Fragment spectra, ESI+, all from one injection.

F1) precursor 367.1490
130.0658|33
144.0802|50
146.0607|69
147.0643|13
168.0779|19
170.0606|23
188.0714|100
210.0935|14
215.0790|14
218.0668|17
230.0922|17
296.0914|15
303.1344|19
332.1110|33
Ion C17H23N2O7+, likely [M+H]+ of C17H22N2O7; structure open. Confidence 0.93. tR 0.7 min.
Peaks: 130.0658 = C9H8N+ | 144.0802 = C10H10N+ | 146.0607 = C9H8NO+ | 168.0779 = C9H12O3+• | 170.0606 = C11H8NO+ | 188.0714 = C11H10NO2+ | 215.0790 = C9H13NO5+• | 218.0668 = C8H12NO6+ | 296.0914 = C17H14NO4+ (H9NO3 lost) | 303.1344 = C16H19N2O4+ (CH2O2 + H2O lost)
Structure candidates for C17H22N2O7 [M+H]+, most likely first: 1-beta-D-Glucopyranosyl-L-tryptophan, NC(Cc1cn(C2OC(CO)C(O)C(O)C2O)c2ccccc12)C(=O)O: 31% | O=CC(NC(Cc1c[nH]c2ccccc12)C(=O)O)C(O)C(O)C(O)CO (in silico): 4% | N-(1-Deoxy-1-fructosyl)tryptophan, O=C(O)C(Cc1c[nH]c2ccccc12)NCC1(O)OC(CO)C(O)C1O: 4% | NC(Cc1c[nH]c2ccccc12)C(=O)OC1C(O)OC(CO)C(O)C1O: 3% | something else: 58%

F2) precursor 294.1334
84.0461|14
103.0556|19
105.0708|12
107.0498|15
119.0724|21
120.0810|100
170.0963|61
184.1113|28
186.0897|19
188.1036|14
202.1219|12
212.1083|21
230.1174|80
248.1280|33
Ion C15H20NO5+, likely [M+H]+ of C15H19NO5; structure open. Confidence 0.96. tR 1.2 min.
Peaks: 105.0708 = C8H9+ | 107.0498 = C7H7O+ | 119.0724 = C8H9N+• | 120.0810 = C8H10N+ | 170.0963 = C12H12N+ | 184.1113 = C13H14N+ | 202.1219 = C13H16NO+ (C2H4O4 lost) | 230.1174 = C14H16NO2+ (CH2O2 + H2O lost) | 248.1280 = C14H18NO3+ (CH2O2 lost)
Structure candidates for C15H19NO5 [M+H]+, most likely first: CC(=O)C(CCC(=O)O)NC(Cc1ccccc1)C(=O)O (in silico): 17% | something else: 83%

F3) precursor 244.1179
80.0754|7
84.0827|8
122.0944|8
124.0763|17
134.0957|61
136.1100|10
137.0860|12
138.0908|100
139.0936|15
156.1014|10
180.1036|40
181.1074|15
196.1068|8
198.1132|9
Ion formula C11H18NO5+; adduct and structure open. Confidence 0.92. tR 2.8 min.
Peaks: 124.0763 = C7H10NO+ | 134.0957 = C9H12N+ | 138.0908 = C8H12NO+ | 156.1014 = C8H14NO2+ (C3H4O3 lost) | 198.1132 = C10H16NO3+ (CH2O2 lost)
Structure candidates for C11H17NO5 [M+H]+, most likely first: CC(C)C1OCN2C(=O)C(C)C(O)C12C(=O)O: 6% | CC(=O)NC(CC1(O)CC=CCC1O)C(=O)O (in silico): 5% | something else: 89%

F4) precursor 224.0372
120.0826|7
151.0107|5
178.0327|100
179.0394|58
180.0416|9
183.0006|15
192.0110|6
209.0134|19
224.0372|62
Ion C10H10NO3S+, likely [M+H]+ of C10H9NO3S; structure open. Confidence 0.96. tR 3.3 min.
Peaks: 178.0327 = C9H8NOS+ (CH2O2 lost) | 179.0394 = C9H9NOS+• | 192.0110 = C9H6NO2S+ (CH4O lost) | 209.0134 = C9H7NO3S+• | 224.0372 = C10H10NO3S+ precursor

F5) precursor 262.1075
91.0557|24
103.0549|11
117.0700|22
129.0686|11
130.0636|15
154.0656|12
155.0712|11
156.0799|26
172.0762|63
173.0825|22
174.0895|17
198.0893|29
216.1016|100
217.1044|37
Ion formula C14H16NO4+; adduct and structure open. Confidence 0.92. tR 3.7 min.
Peaks: 103.0549 = C8H7+ | 117.0700 = C9H9+ | 154.0656 = C11H8N+ | 155.0712 = C8H11O3+ | 156.0799 = C11H10N+ | 172.0762 = C11H10NO+ (C3H6O3 lost) | 198.0893 = C10H14O4+• | 216.1016 = C13H14NO2+ (CH2O2 lost)

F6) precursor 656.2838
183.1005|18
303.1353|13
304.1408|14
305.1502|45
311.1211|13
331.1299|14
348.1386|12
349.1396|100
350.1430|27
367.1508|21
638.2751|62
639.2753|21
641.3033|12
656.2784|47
Formula C35H41F3N3O4P ([M+H]+), rings plus double bonds: 16. No structure assigned. tR 4.2 min.
Peaks: 638.2751 = C35H40F3N3O3P+ (H2O lost)

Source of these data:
Species: Mus musculus
Mass spectrometer: impact
Study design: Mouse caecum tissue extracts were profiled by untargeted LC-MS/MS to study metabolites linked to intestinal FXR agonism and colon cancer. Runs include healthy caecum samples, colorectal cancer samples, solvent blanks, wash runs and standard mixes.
Sample: extract: methanol-water (1:1); method: C18 RP-UHPLC, Bruker Maxis Impact, positive ESI; health: healthy; material: caecum tissue
Dataset: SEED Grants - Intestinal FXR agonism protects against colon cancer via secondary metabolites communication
Tags: SEED Grants, Mouse, GNPS, Metabolomics
